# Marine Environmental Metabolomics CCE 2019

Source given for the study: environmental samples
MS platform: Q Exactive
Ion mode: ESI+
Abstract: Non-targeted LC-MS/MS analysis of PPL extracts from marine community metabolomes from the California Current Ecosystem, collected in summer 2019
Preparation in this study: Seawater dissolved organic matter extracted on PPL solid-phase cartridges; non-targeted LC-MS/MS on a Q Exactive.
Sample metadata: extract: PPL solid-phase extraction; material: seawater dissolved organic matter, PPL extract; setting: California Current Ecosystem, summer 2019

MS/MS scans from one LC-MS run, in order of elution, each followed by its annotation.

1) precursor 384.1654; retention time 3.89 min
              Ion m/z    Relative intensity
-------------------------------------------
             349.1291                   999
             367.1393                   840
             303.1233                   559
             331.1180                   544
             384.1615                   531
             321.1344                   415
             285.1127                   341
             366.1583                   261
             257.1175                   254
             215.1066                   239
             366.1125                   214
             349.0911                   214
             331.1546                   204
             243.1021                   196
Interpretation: No annotation.

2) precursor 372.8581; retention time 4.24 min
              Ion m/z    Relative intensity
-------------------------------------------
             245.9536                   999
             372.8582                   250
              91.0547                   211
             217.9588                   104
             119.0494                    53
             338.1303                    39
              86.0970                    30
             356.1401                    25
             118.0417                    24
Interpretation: Unassigned.

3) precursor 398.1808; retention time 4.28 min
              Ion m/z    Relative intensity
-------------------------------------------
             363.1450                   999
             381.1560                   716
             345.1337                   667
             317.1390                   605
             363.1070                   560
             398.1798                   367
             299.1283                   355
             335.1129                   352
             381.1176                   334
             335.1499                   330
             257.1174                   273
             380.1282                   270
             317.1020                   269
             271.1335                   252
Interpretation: Likely formula C19H24O8 ([M+NH4]+, ion C19H28NO8+).
Assigned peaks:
- 398.1798 C19H28NO8+ precursor
- 381.1560 C19H25O8+
- 363.1450 C19H23O7+
- 345.1337 C19H21O6+
- 335.1499 C18H23O6+
- 335.1129 C17H19O7+
- 317.1390 C18H21O5+
- 317.1020 C17H17O6+
- 299.1283 C18H19O4+
- 271.1335 C17H19O3+
- 257.1174 C16H17O3+

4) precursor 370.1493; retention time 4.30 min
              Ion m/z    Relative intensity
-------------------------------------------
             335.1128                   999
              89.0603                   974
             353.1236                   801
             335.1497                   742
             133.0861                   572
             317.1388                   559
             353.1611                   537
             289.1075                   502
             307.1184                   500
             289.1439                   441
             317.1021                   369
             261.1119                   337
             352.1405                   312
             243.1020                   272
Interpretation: Composition C17H24NO8+; not identified further.
Assigned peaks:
- 353.1236 C17H21O8+
- 352.1405 C17H22NO7+
- 335.1128 C17H19O7+
- 317.1021 C17H17O6+
- 307.1184 C16H19O6+
- 289.1075 C16H17O5+
- 243.1020 C15H15O3+
- 133.0861 C6H13O3+
- 89.0603 C4H9O2+

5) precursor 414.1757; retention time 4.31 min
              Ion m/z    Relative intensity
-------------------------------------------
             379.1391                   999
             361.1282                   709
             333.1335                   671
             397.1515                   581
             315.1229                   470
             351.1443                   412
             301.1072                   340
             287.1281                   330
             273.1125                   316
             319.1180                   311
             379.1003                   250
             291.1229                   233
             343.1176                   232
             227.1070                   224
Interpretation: Likely formula C19H24O9 ([M+NH4]+, ion C19H28NO9+).
Assigned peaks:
- 397.1515 C19H25O9+
- 379.1391 C19H23O8+
- 361.1282 C19H21O7+
- 351.1443 C18H23O7+
- 343.1176 C19H19O6+
- 333.1335 C18H21O6+
- 319.1180 C17H19O6+
- 315.1229 C18H19O5+
- 301.1072 C17H17O5+
- 291.1229 C16H19O5+
- 287.1281 C17H19O4+
- 273.1125 C16H17O4+
- 227.1070 C15H15O2+

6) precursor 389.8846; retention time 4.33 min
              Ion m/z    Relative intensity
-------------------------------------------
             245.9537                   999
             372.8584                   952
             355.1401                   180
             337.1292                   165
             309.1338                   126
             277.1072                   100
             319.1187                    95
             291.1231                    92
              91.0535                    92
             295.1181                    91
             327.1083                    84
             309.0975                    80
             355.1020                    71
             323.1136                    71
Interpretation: No confident match or formula.
